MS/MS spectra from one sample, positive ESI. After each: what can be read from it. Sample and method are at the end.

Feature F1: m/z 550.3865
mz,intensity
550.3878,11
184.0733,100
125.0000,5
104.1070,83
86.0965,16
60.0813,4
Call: LPC 20:1, C28H56NO7P, [M+H]+; lysophosphatidylcholine by its class-specific fragments. RT 414 s.
Assigned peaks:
  550.3878: precursor
  184.0733: C5H15NO4P+
  125.0000: C2H6O4P+
  104.1070: C5H14NO+
  86.0965: C5H12N+

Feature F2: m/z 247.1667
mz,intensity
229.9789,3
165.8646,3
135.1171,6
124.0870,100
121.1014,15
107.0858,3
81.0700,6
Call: The ion is C12H19N6+. RT 518 s.
Assigned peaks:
  124.0870: C6H10N3+ loss of C6H9N3
  81.0700: C6H9+ loss of C6H10N6

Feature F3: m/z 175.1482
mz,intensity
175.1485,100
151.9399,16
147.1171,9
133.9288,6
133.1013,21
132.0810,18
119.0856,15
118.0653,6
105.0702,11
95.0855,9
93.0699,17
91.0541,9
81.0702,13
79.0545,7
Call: The ion is C13H19+. RT 434 s.
Assigned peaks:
  175.1485: precursor
  147.1171: C11H15+ loss of C2H4
  133.1013: C10H13+ loss of C3H6
  119.0856: C9H11+ loss of C4H8
  105.0702: C8H9+ loss of C5H10
  95.0855: C7H11+ loss of C6H8
  93.0699: C7H9+ loss of C6H10
  91.0541: C7H7+ loss of C6H12
  81.0702: C6H9+ loss of C7H10
  79.0545: C6H7+ loss of C7H12

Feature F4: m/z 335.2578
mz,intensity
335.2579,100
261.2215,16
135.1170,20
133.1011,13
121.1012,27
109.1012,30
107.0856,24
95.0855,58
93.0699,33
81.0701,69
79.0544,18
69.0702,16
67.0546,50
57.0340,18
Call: The ion is C21H35O3+. RT 407 s.
Assigned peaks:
  335.2579: precursor
  261.2215: C18H29O+ loss of C3H6O2
  135.1170: C10H15+
  133.1011: C10H13+
  121.1012: C9H13+
  109.1012: C8H13+
  107.0856: C8H11+
  95.0855: C7H11+
  93.0699: C7H9+
  81.0701: C6H9+
  79.0544: C6H7+
  69.0702: C5H9+
  67.0546: C5H7+
  57.0340: C3H5O+

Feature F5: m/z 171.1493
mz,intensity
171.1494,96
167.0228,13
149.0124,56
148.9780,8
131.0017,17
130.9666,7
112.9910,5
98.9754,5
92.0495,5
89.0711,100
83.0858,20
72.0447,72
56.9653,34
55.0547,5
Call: Ion C9H19N2O+, likely [M+H]+ of C9H18N2O; structure open. RT 435 s.
Structure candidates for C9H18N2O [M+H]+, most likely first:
  3-Cyclohexyl-1,1-dimethylurea, CN(C)C(=O)NC1CCCCC1, p=15%
  not listed, p=85%
Assigned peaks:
  171.1494: precursor
  92.0495: C6H6N+ loss of C3H13NO
  89.0711: C3H9N2O+ loss of C6H10
  83.0858: C6H11+ loss of C3H8N2O
  72.0447: C3H6NO+ loss of C6H13N
  55.0547: C4H7+ loss of C5H12N2O

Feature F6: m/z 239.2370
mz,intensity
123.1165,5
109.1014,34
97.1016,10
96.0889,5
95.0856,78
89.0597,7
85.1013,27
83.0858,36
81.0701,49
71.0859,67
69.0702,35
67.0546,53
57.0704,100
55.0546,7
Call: The ion is C16H31O+. Likely class: Fatty Acyls. RT 450 s.
Assigned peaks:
  123.1165: C9H15+ loss of C7H16O
  109.1014: C8H13+ loss of C8H18O
  97.1016: C7H13+ loss of C9H18O
  95.0856: C7H11+ loss of C9H20O
  85.1013: C6H13+ loss of C10H18O
  83.0858: C6H11+ loss of C10H20O
  81.0701: C6H9+ loss of C10H22O
  71.0859: C5H11+ loss of C11H20O
  69.0702: C5H9+ loss of C11H22O
  67.0546: C5H7+ loss of C11H24O
  57.0704: C4H9+ loss of C12H22O
  55.0546: C4H7+ loss of C12H24O

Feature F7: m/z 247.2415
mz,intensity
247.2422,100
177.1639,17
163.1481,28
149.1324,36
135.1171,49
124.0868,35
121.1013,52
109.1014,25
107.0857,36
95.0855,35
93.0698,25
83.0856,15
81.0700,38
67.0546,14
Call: The ion is C18H31+. RT 412 s.
Assigned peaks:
  247.2422: precursor
  177.1639: C13H21+ loss of C5H10
  163.1481: C12H19+ loss of C6H12
  149.1324: C11H17+ loss of C7H14
  135.1171: C10H15+ loss of C8H16
  121.1013: C9H13+ loss of C9H18
  109.1014: C8H13+ loss of C10H18
  107.0857: C8H11+ loss of C10H20
  95.0855: C7H11+ loss of C11H20
  93.0698: C7H9+ loss of C11H22
  83.0856: C6H11+ loss of C12H20
  81.0700: C6H9+ loss of C12H22
  67.0546: C5H7+ loss of C13H24

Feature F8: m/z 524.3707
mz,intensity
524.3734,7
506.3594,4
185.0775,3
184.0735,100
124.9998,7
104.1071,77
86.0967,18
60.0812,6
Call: Level 3: LPC 18:0 | C26H54NO7P | [M+H]+. RT 431 s.
Assigned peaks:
  524.3734: precursor
  184.0735: C5H15NO4P+
  124.9998: C2H6O4P+
  104.1071: C5H14NO+
  86.0967: C5H12N+
  60.0812: C3H10N+

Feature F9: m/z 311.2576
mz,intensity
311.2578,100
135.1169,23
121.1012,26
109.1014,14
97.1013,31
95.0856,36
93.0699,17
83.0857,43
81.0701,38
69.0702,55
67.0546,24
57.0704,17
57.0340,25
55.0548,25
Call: The ion is C19H35O3+. Likely class: Glycerolipids. RT 416 s.
Assigned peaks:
  311.2578: precursor
  135.1169: C10H15+ loss of C9H20O3
  121.1012: C9H13+ loss of C10H22O3
  109.1014: C8H13+
  97.1013: C7H13+
  95.0856: C7H11+
  93.0699: C7H9+
  83.0857: C6H11+
  81.0701: C6H9+
  69.0702: C5H9+
  67.0546: C5H7+
  57.0704: C4H9+
  57.0340: C3H5O+
  55.0548: C4H7+

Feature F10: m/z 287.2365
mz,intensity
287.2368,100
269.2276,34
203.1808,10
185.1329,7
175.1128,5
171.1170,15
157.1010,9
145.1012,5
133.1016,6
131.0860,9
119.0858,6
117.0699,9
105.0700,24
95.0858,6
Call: The ion is C20H31O+. RT 434 s.
Assigned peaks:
  287.2368: precursor
  269.2276: C20H29+ loss of H2O
  185.1329: C14H17+ loss of C6H14O
  175.1128: C12H15O+ loss of C8H16
  171.1170: C13H15+ loss of C7H16O
  157.1010: C12H13+ loss of C8H18O
  145.1012: C11H13+ loss of C9H18O
  133.1016: C10H13+ loss of C10H18O
  131.0860: C10H11+ loss of C10H20O
  119.0858: C9H11+ loss of C11H20O
  117.0699: C9H9+ loss of C11H22O
  105.0700: C8H9+ loss of C12H22O
  95.0858: C7H11+ loss of C13H20O

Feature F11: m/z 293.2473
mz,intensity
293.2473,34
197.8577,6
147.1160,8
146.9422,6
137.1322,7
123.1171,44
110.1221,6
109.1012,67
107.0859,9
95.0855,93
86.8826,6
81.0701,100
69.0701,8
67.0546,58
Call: The ion is C19H33O2+. Likely class: Fatty Acyls. RT 499 s.
Assigned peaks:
  293.2473: precursor
  147.1160: C11H15+ loss of C8H18O2
  137.1322: C10H17+ loss of C9H16O2
  123.1171: C9H15+ loss of C10H18O2
  109.1012: C8H13+ loss of C11H20O2
  107.0859: C8H11+ loss of C11H22O2
  95.0855: C7H11+ loss of C12H22O2
  81.0701: C6H9+
  69.0701: C5H9+
  67.0546: C5H7+

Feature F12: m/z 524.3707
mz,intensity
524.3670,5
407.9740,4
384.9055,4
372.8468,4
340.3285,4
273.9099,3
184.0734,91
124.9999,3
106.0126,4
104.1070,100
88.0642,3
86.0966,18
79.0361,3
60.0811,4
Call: Fragments are those of a lysophosphatidylcholine. Mass fits LPC 18:0, C26H54NO7P, as [M+H]+. The spectrum gives chain length, not branching or attachment site. RT 462 s.
Assigned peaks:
  524.3670: precursor
  184.0734: C5H15NO4P+
  104.1070: C5H14NO+
  86.0966: C5H12N+

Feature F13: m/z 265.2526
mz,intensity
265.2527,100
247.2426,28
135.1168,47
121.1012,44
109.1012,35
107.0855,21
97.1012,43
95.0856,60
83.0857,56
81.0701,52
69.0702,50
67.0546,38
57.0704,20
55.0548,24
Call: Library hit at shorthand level: FA 18:1 | C18H34O2 | [M+H-H2O]+. (fatty acid). RT 499 s.
Assigned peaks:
  265.2527: precursor
  247.2426: C18H31+ loss of H2O
  135.1168: C10H15+ loss of C8H18O
  121.1012: C9H13+ loss of C9H20O
  109.1012: C8H13+ loss of C10H20O
  107.0855: C8H11+ loss of C10H22O
  97.1012: C7H13+ loss of C11H20O
  95.0856: C7H11+ loss of C11H22O
  83.0857: C6H11+ loss of C12H22O
  81.0701: C6H9+ loss of C12H24O
  69.0702: C5H9+ loss of C13H24O
  67.0546: C5H7+ loss of C13H26O
  57.0704: C4H9+
  55.0548: C4H7+

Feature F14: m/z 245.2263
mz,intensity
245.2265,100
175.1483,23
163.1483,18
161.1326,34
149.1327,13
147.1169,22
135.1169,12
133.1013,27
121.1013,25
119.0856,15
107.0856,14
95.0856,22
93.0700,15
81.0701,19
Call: The ion is C18H29+. RT 436 s.
Assigned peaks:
  245.2265: precursor
  175.1483: C13H19+ loss of C5H10
  163.1483: C12H19+ loss of C6H10
  161.1326: C12H17+ loss of C6H12
  149.1327: C11H17+ loss of C7H12
  147.1169: C11H15+ loss of C7H14
  135.1169: C10H15+ loss of C8H14
  133.1013: C10H13+ loss of C8H16
  121.1013: C9H13+ loss of C9H16
  119.0856: C9H11+ loss of C9H18
  107.0856: C8H11+ loss of C10H18
  95.0856: C7H11+ loss of C11H18
  93.0700: C7H9+ loss of C11H20
  81.0701: C6H9+ loss of C12H20

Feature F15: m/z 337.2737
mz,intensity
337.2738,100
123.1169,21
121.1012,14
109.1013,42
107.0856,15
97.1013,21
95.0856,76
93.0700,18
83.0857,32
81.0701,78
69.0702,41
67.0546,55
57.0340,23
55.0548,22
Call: The ion is C21H37O3+. RT 438 s.
Assigned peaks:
  337.2738: precursor
  123.1169: C9H15+
  121.1012: C9H13+
  109.1013: C8H13+
  107.0856: C8H11+
  97.1013: C7H13+
  95.0856: C7H11+
  93.0700: C7H9+
  83.0857: C6H11+
  81.0701: C6H9+
  69.0702: C5H9+
  67.0546: C5H7+
  57.0340: C3H5O+
  55.0548: C4H7+

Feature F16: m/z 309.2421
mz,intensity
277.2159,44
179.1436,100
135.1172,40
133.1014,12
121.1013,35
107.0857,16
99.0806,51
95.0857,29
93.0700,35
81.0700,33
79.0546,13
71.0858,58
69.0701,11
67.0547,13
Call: The ion is C19H33O3+. Likely class: Fatty Acyls. RT 441 s.
Assigned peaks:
  277.2159: C18H29O2+ loss of CH4O
  179.1436: C12H19O+ loss of C7H14O2
  135.1172: C10H15+ loss of C9H18O3
  133.1014: C10H13+ loss of C9H20O3
  121.1013: C9H13+ loss of C10H20O3
  107.0857: C8H11+
  99.0806: C6H11O+
  95.0857: C7H11+
  93.0700: C7H9+
  81.0700: C6H9+
  79.0546: C6H7+
  71.0858: C5H11+
  69.0701: C5H9+
  67.0547: C5H7+

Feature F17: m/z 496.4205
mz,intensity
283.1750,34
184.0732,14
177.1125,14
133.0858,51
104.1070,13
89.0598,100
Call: Ion C26H58NO7+, likely [M+NH4]+ of C26H54O7; structure open. Likely class: Organooxygen compounds. RT 457 s.
Structure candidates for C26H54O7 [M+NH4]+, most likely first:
  3,6,9,12,15,18-Hexaoxadotriacontan-1-ol, CCCCCCCCCCCCCCOCCOCCOCCOCCOCCOCCO, p=30%
  CCCCCCCCCCCCC(C)OCCOCCOCCOCCOCCOCCO (in silico), p=7%
  not listed, p=63%
Assigned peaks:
  283.1750: C12H27O7+

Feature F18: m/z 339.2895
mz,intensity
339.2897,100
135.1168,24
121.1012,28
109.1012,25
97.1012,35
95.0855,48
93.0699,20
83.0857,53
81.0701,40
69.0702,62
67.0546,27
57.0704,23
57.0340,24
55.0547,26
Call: The ion is C21H39O3+. Likely class: Glycerolipids. RT 458 s.
Assigned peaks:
  339.2897: precursor
  135.1168: C10H15+
  121.1012: C9H13+
  109.1012: C8H13+
  97.1012: C7H13+
  95.0855: C7H11+
  93.0699: C7H9+
  83.0857: C6H11+
  81.0701: C6H9+
  69.0702: C5H9+
  67.0546: C5H7+
  57.0704: C4H9+
  57.0340: C3H5O+
  55.0547: C4H7+

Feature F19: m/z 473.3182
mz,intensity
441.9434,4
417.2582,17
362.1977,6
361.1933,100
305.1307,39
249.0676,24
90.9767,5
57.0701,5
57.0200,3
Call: Ion C29H46O3P+, likely [M+H]+ of C29H45O3P; structure open. Likely class: Benzene and substituted derivatives. RT 535 s.
Structure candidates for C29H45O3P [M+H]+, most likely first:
  CC(C)(C)c1ccc(OP(C)(=O)Oc2ccc(C(C)(C)C)cc2C(C)(C)C)c(C(C)(C)C)c1, p=25%
  bis(2,4-ditert-butylphenyl) methyl phosphite, COP(Oc1ccc(C(C)(C)C)cc1C(C)(C)C)Oc1ccc(C(C)(C)C)cc1C(C)(C)C, p=14%
  Cc1cc(C(C)(C)C)c(OP(O)Oc2ccc(C(C)(C)C)cc2C(C)(C)C)c(C(C)(C)C)c1, p=11%
  not listed, p=50%
Assigned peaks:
  361.1933: C21H30O3P+ loss of C8H16
  305.1307: C17H22O3P+ loss of C12H24
  249.0676: C13H14O3P+
  57.0701: C4H9+

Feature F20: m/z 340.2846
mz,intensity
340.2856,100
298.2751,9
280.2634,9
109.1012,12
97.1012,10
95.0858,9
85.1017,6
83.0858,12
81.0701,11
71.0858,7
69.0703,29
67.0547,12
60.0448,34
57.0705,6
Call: The ion is C20H38NO3+. RT 425 s.
Assigned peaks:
  340.2856: precursor
  298.2751: C18H36NO2+ loss of C2H2O
  280.2634: C18H34NO+ loss of C2H4O2
  109.1012: C8H13+
  97.1012: C7H13+
  95.0858: C7H11+
  85.1017: C6H13+
  83.0858: C6H11+
  81.0701: C6H9+
  71.0858: C5H11+
  69.0703: C5H9+
  67.0547: C5H7+
  60.0448: C2H6NO+
  57.0705: C4H9+

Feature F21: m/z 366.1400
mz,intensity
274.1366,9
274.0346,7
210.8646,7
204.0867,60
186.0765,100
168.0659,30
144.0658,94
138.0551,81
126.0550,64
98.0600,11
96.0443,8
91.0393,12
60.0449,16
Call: The ion is C14H24NO10+. Likely class: Organooxygen compounds. RT 491 s.
Assigned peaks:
  204.0867: C8H14NO5+ loss of C6H10O5
  186.0765: C8H12NO4+ loss of C6H12O6
  168.0659: C8H10NO3+ loss of C6H14O7
  144.0658: C6H10NO3+
  138.0551: C7H8NO2+
  126.0550: C6H8NO2+
  98.0600: C5H8NO+
  96.0443: C5H6NO+
  91.0393: C3H7O3+
  60.0449: C2H6NO+

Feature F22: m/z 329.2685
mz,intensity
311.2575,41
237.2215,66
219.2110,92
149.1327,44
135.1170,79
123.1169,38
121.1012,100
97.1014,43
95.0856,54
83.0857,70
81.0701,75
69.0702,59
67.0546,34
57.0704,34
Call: Ion C19H37O4+, likely [M+H]+ of C19H36O4; structure open. Likely class: Glycerolipids. RT 417 s.
Assigned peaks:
  311.2575: C19H35O3+ loss of H2O
  237.2215: C16H29O+ loss of C3H8O3
  219.2110: C16H27+ loss of C3H10O4
  149.1327: C11H17+ loss of C8H20O4
  135.1170: C10H15+ loss of C9H22O4
  123.1169: C9H15+
  121.1012: C9H13+
  97.1014: C7H13+
  95.0856: C7H11+
  83.0857: C6H11+
  81.0701: C6H9+
  69.0702: C5H9+
  67.0546: C5H7+
  57.0704: C4H9+

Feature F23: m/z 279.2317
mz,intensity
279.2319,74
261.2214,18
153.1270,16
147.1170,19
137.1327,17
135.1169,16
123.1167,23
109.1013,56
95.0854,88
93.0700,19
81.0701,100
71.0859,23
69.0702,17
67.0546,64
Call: The ion is C18H31O2+. Likely class: Fatty Acyls. RT 416 s.
Assigned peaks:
  279.2319: precursor
  261.2214: C18H29O+ loss of H2O
  153.1270: C10H17O+ loss of C8H14O
  147.1170: C11H15+ loss of C7H16O2
  137.1327: C10H17+ loss of C8H14O2
  135.1169: C10H15+ loss of C8H16O2
  123.1167: C9H15+ loss of C9H16O2
  109.1013: C8H13+ loss of C10H18O2
  95.0854: C7H11+ loss of C11H20O2
  93.0700: C7H9+ loss of C11H22O2
  81.0701: C6H9+ loss of C12H22O2
  71.0859: C5H11+
  69.0702: C5H9+
  67.0546: C5H7+

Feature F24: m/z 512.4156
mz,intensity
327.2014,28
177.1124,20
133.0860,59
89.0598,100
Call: Ion C26H58NO8+, likely [M+NH4]+ of C26H54O8; structure open. Likely class: Organooxygen compounds. RT 411 s.
Structure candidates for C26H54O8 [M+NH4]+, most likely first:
  Dodecylheptaglycol, CCCCCCCCCCCCOCCOCCOCCOCCOCCOCCOCCO, p=30%
  CCCCCCCCCCC(C)OCCOCCOCCOCCOCCOCCOCCO (in silico), p=5%
  not listed, p=65%
Assigned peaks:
  327.2014: C14H31O8+ loss of C12H27N
  177.1124: C8H17O4+
  133.0860: C6H13O3+
  89.0598: C4H9O2+

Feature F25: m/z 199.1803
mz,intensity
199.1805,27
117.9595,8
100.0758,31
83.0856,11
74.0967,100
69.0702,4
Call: Ion C11H23N2O+, likely [M+H]+ of C11H22N2O; structure open. Likely class: Organic carbonic acids and derivatives. RT 413 s.
Structure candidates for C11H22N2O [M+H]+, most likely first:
  3-cyclohexyl-1,1-diethylurea, CCN(CC)C(=O)NC1CCCCC1, p=20%
  not listed, p=80%
Assigned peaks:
  199.1805: precursor
  100.0758: C5H10NO+ loss of C6H13N
  83.0856: C6H11+ loss of C5H12N2O
  74.0967: C4H12N+ loss of C7H11NO

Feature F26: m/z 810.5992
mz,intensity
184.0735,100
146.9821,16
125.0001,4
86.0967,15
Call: Ion C46H85NO8P+, likely [M+H]+ of C46H84NO8P; structure open. Likely class: Glycerophospholipids. RT 482 s.
Assigned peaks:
  184.0735: C5H15NO4P+
  125.0001: C2H6O4P+
  86.0967: C5H12N+

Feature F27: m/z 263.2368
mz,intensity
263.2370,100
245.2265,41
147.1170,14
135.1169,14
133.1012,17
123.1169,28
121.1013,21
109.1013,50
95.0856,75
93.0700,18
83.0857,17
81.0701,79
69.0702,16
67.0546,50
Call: The ion is C18H31O+. Likely class: Fatty Acyls. RT 436 s.
Assigned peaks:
  263.2370: precursor
  245.2265: C18H29+ loss of H2O
  147.1170: C11H15+ loss of C7H16O
  135.1169: C10H15+ loss of C8H16O
  133.1012: C10H13+ loss of C8H18O
  123.1169: C9H15+ loss of C9H16O
  121.1013: C9H13+ loss of C9H18O
  109.1013: C8H13+ loss of C10H18O
  95.0856: C7H11+ loss of C11H20O
  93.0700: C7H9+ loss of C11H22O
  83.0857: C6H11+ loss of C12H20O
  81.0701: C6H9+ loss of C12H22O
  69.0702: C5H9+ loss of C13H22O
  67.0546: C5H7+ loss of C13H24O

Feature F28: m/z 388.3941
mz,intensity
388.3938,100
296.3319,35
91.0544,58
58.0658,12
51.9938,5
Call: [M]+ of C27H50N: N-Benzyldimethylstearyl ammonium, CCCCCCCCCCCCCCCCCC[N+](C)(C)Cc1ccccc1, or an isomer much like it. Likely class: Benzene and substituted derivatives. RT 477 s.
Structure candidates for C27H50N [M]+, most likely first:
  N-Benzyldimethylstearyl ammonium, CCCCCCCCCCCCCCCCCC[N+](C)(C)Cc1ccccc1, p=97%
  not listed, p=3%
Assigned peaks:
  388.3938: precursor
  296.3319: C20H42N+ loss of C7H8
  91.0544: C7H7+
  58.0658: C3H8N+

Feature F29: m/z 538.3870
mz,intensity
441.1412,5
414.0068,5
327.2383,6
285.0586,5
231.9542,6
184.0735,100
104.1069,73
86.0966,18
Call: lysophosphatidylcholine; LPC 19:0; C27H56NO7P; [M+H]+. RT 424 s.
Assigned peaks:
  184.0735: C5H15NO4P+
  104.1069: C5H14NO+
  86.0966: C5H12N+

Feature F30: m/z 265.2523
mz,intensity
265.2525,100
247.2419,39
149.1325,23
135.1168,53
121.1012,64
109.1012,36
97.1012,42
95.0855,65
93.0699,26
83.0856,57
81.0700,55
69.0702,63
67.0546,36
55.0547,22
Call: The ion is C18H33O+. Likely class: Fatty Acyls. RT 459 s.
Assigned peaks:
  265.2525: precursor
  247.2419: C18H31+ loss of H2O
  149.1325: C11H17+ loss of C7H16O
  135.1168: C10H15+ loss of C8H18O
  121.1012: C9H13+ loss of C9H20O
  109.1012: C8H13+ loss of C10H20O
  97.1012: C7H13+ loss of C11H20O
  95.0855: C7H11+ loss of C11H22O
  93.0699: C7H9+ loss of C11H24O
  83.0856: C6H11+ loss of C12H22O
  81.0700: C6H9+ loss of C12H24O
  69.0702: C5H9+ loss of C13H24O
  67.0546: C5H7+ loss of C13H26O
  55.0547: C4H7+

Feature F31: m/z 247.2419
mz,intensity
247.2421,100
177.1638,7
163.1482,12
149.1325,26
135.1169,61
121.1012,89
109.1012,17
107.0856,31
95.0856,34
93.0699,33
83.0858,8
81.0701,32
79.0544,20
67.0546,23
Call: The ion is C18H31+. RT 459 s.
Assigned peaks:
  247.2421: precursor
  177.1638: C13H21+ loss of C5H10
  163.1482: C12H19+ loss of C6H12
  149.1325: C11H17+ loss of C7H14
  135.1169: C10H15+ loss of C8H16
  121.1012: C9H13+ loss of C9H18
  109.1012: C8H13+ loss of C10H18
  107.0856: C8H11+ loss of C10H20
  95.0856: C7H11+ loss of C11H20
  93.0699: C7H9+ loss of C11H22
  83.0858: C6H11+ loss of C12H20
  81.0701: C6H9+ loss of C12H22
  79.0544: C6H7+ loss of C12H24
  67.0546: C5H7+ loss of C13H24

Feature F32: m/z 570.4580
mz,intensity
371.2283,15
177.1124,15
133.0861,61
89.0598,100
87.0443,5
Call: Ion C29H64NO9+, likely [M+NH4]+ of C29H60O9; structure open. Likely class: Organooxygen compounds. RT 433 s.
Structure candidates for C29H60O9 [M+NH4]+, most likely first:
  CCCCCCCCCCCC(C)OCCOCCOCCOCCOCCOCCOCCOCCO, p=26%
  CCCCCCCCCCCCCOCCOCCOCCOCCOCCOCCOCCOCCO, p=14%
  CCCCCCCCCCC(CC)OCCOCCOCCOCCOCCOCCOCCOCCO (in silico), p=4%
  CCCCCCC(CCCCCC)OCCOCCOCCOCCOCCOCCOCCOCCO (in silico), p=3%
  not listed, p=53%
Assigned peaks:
  371.2283: C16H35O9+ loss of C13H29N
  177.1124: C8H17O4+
  133.0861: C6H13O3+
  89.0598: C4H9O2+
  87.0443: C4H7O2+

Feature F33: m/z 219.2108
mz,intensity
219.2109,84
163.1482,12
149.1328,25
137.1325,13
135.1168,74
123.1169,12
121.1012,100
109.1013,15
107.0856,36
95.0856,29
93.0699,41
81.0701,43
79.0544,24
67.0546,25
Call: The ion is C16H27+. Possibly formed in the source. RT 416 s.
Assigned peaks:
  219.2109: precursor
  163.1482: C12H19+ loss of C4H8
  149.1328: C11H17+ loss of C5H10
  137.1325: C10H17+ loss of C6H10
  135.1168: C10H15+ loss of C6H12
  123.1169: C9H15+ loss of C7H12
  121.1012: C9H13+ loss of C7H14
  109.1013: C8H13+ loss of C8H14
  107.0856: C8H11+ loss of C8H16
  95.0856: C7H11+ loss of C9H16
  93.0699: C7H9+ loss of C9H18
  81.0701: C6H9+ loss of C10H18
  79.0544: C6H7+ loss of C10H20
  67.0546: C5H7+ loss of C11H20

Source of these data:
Species: Mus musculus
Instrument: Q Exactive
Preparation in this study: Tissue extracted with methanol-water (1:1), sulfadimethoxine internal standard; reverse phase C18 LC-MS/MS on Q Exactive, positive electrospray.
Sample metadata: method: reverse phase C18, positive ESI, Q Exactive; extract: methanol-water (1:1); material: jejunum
Title: ABX 3D Mouse Plates 1-16
